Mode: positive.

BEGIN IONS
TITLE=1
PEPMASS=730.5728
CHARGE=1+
67.0553 136 C5H7+
69.0710 218 C5H9+
81.0707 208 C6H9+
83.0864 238 C6H11+
95.0864 239 C7H11+
97.1020 199 C7H13+
109.1018 174 C8H13+
121.1017 157 C9H13+
135.1172 133 C10H15+
294.3160 133 C20H40N+
339.2897 999 C21H39O3+
340.2932 252
367.3207 277 C23H43O3+
392.2932 198 C20H43NO4P+
END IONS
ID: Composition C41H81NO7P+; not identified further. Class: Glycerophospholipids. Confidence 1.00. It comes off at 16.2 min.

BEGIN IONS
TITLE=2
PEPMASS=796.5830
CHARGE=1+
57.0710 589
67.0553 467 C5H7+
71.0865 859 C5H11+
73.0294 743 C3H5O2+
81.0708 748 C6H9+
83.0864 410 C6H11+
85.1020 649 C6H13+
91.0552 397 C7H7+
93.0708 356 C7H9+
95.0864 799 C7H11+
105.0705 351 C8H9+
109.1018 445 C8H13+
655.5664 999 C43H75O4+
656.5693 491
END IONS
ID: phosphatidylethanolamine; PE 40:4; C45H82NO8P; [M+H]+. It comes off at 16.2 min.

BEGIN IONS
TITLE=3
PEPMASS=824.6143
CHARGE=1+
67.0554 379 C5H7+
69.0710 261 C5H9+
71.0866 525 C5H11+
81.0709 618 C6H9+
85.1021 457 C6H13+
93.0709 245 C7H9+
95.0864 696 C7H11+
97.1021 277 C7H13+
105.0706 300 C8H9+
109.1018 396 C8H13+
119.0859 281 C9H11+
662.2932 242
683.5963 999 C45H79O4+
684.6001 519
END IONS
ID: Composition C47H87NO8P+; not identified further. Class: Glycerophospholipids. Confidence 0.99. It comes off at 16.2 min.

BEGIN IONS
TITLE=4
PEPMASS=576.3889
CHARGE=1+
76.0403 487 C2H6NO2+
100.1130 111 C6H14N+
105.0705 108 C8H9+
132.1025 999 C6H14NO2+
211.1485 108 C16H19+
214.1444 164 C11H20NO3+
215.1797 216 C16H23+
229.1593 178 C16H21O+
321.2581 519 C24H33+
322.2632 120
339.2686 730 C24H35O+
340.2716 180
470.3633 434 C30H48NO3+
471.3661 136
END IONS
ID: Composition C33H54NO7+; not identified further. Another ion of the same compound would help confirm this. Confidence 0.92. It comes off at 16.2 min.

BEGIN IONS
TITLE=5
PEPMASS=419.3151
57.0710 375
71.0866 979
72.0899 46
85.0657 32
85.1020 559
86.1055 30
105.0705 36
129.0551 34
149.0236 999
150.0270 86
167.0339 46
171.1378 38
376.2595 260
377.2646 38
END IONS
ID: No annotation. It comes off at 16.3 min.

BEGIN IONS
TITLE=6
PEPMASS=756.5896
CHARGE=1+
67.0553 170 C5H7+
69.0710 216 C5H9+
71.0866 156 C5H11+
81.0708 267 C6H9+
83.0864 226 C6H11+
95.0863 289 C7H11+
97.1020 209 C7H13+
109.1018 177 C8H13+
121.1016 123 C9H13+
227.0834 174 C11H16O3P+
292.3003 141 C20H38N+
367.3207 999 C23H43O3+
368.3239 262
390.2769 171 C20H41NO4P+
END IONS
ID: Ion C43H83NO7P+, likely [M+H]+ of C43H82NO7P; structure open. Class: Glycerophospholipids. Confidence 0.98. It comes off at 16.3 min.

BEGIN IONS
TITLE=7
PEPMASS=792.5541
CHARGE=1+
57.0710 330
67.0553 245 C5H7+
71.0866 594 C5H11+
73.0295 911 C3H5O2+
81.0708 290 C6H9+
85.1020 382 C6H13+
91.0551 265 C7H7+
93.0707 219 C7H9+
95.0864 295 C7H11+
115.0394 999 C5H7O3+
184.0739 382 C5H15NO4P+
247.2060 238 C17H27O+
291.2325 224 C19H31O2+
651.5342 423
END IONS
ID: Composition C45H79NO8P+; not identified further. Class: Glycerophospholipids. Confidence 0.99. It comes off at 16.3 min.

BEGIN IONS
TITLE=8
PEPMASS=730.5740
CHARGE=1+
67.0552 130 C5H7+
69.0709 214 C5H9+
81.0708 211 C6H9+
83.0864 218 C6H11+
95.0864 230 C7H11+
97.1020 186 C7H13+
109.1018 153 C8H13+
121.1017 176 C9H13+
135.1172 151 C10H15+
294.3157 149 C20H40N+
339.2897 999 C21H39O3+
340.2933 217
367.3207 287 C23H43O3+
392.2920 175 C20H43NO4P+
END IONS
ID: Composition C41H81NO7P+; not identified further. Class: Glycerophospholipids. Confidence 1.00. It comes off at 16.3 min.

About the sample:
Organism: Fusarium fujikuroi
Mass spectrometer: Q Exactive
Medium: high-nitrogen ICI medium (60 mM NH4NO3)
Material: culture extract
Treatment: unconditioned medium control
Data set: Fusarium
